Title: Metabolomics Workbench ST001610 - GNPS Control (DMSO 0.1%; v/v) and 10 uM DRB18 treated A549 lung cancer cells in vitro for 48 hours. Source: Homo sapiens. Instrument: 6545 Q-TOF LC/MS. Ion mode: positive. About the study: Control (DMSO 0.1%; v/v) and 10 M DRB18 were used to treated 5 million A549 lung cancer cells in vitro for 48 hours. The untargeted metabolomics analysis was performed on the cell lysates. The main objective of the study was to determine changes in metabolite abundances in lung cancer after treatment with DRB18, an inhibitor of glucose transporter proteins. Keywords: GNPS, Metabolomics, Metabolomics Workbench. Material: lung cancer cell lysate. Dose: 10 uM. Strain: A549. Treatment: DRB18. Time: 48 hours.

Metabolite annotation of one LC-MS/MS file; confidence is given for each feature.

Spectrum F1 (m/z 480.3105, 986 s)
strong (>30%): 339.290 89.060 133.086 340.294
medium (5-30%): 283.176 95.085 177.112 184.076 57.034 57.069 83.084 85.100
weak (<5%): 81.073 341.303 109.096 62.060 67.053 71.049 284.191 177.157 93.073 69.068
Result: Composition C23H47NO7P+; not identified further. Class: Glycerophospholipids.
Fragment ions: m/z 57.034 C3H5O+ | m/z 57.069 C4H9+ | m/z 89.060 C4H9O2+ | m/z 95.085 C7H11+ | m/z 133.086 C6H13O3+ | m/z 177.112 C8H17O4+ | m/z 184.076 C12H10NO+ | m/z 339.290 C21H39O3+ (loss of C2H8NO4P)

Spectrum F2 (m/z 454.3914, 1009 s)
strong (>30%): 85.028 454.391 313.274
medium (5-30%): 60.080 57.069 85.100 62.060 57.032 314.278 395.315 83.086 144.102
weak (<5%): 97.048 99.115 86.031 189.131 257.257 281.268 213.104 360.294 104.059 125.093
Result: Fragments are those of a acylcarnitine. Mass fits CAR 20:1, C27H51NO4, as [M+H]+.
Fragment ions: m/z 57.069 C4H9+ | m/z 60.080 C3H10N+ | m/z 62.060 C2H8NO+ | m/z 83.086 C6H11+ | m/z 85.028 C4H5O2+ | m/z 144.102 C7H14NO2+ | m/z 313.274 C19H37O3+ (loss of C8H15NO) | m/z 395.315 C24H43O4+ (loss of C3H9N) | m/z 454.391 C27H52NO4+ (precursor)

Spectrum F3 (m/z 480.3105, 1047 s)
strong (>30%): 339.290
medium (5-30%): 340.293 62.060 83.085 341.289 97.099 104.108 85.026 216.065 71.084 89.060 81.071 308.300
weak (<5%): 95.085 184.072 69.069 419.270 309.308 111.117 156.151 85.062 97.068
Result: Level 3: LPE 18:1 | C23H46NO7P | [M+H]+.
Fragment ions: m/z 62.060 C2H8NO+ | m/z 83.085 C6H11+ | m/z 89.060 C4H9O2+ | m/z 95.085 C7H11+ | m/z 339.290 C21H39O3+ (loss of C2H8NO4P)

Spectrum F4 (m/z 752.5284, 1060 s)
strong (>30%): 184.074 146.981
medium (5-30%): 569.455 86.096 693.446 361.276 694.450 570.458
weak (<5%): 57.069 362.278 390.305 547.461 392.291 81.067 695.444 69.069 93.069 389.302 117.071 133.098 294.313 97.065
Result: Composition C40H76NNaO8P+; not identified further.
Fragment ions: m/z 57.069 C4H9+ | m/z 86.096 C5H12N+ | m/z 146.981 C2H5NaO4P+ | m/z 693.446 C37H67NaO8P+ (loss of C3H9N)

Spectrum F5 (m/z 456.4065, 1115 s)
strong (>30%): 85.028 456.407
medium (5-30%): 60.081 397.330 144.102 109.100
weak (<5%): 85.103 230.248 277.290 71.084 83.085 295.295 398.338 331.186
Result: [M+H]+ of CAR 20:0, C27H53NO4 (rule-based lipid annotation).
Fragment ions: m/z 60.081 C3H10N+ | m/z 85.028 C4H5O2+ | m/z 109.100 C8H13+ | m/z 144.102 C7H14NO2+ | m/z 230.248 C14H32NO+ | m/z 397.330 C24H45O4+ (loss of C3H9N) | m/z 456.407 C27H54NO4+ (precursor)

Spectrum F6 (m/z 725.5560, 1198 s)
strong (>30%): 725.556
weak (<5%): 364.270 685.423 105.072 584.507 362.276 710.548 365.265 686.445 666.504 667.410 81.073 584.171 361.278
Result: No annotation.

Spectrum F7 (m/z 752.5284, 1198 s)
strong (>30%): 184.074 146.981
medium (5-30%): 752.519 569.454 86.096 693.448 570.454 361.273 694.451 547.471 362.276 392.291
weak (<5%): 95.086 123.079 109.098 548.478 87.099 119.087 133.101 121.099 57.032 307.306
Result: Composition C40H76NNaO8P+; not identified further. Class: Glycerophospholipids.
Fragment ions: m/z 86.096 C5H12N+ | m/z 95.086 C7H11+ | m/z 146.981 C2H5NaO4P+ | m/z 693.448 C37H67NaO8P+ (loss of C3H9N) | m/z 752.519 C40H76NNaO8P+ (precursor)

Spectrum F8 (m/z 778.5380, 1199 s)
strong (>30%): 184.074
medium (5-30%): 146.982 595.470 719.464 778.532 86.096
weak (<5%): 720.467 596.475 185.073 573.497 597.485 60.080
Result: [M+H]+ of PC 36:6, C44H76NO8P.
Fragment ions: m/z 86.096 C5H12N+ | m/z 184.074 C5H15NO4P+ | m/z 719.464 C41H68O8P+ (loss of C3H9N) | m/z 778.532 C44H77NO8P+ (precursor)
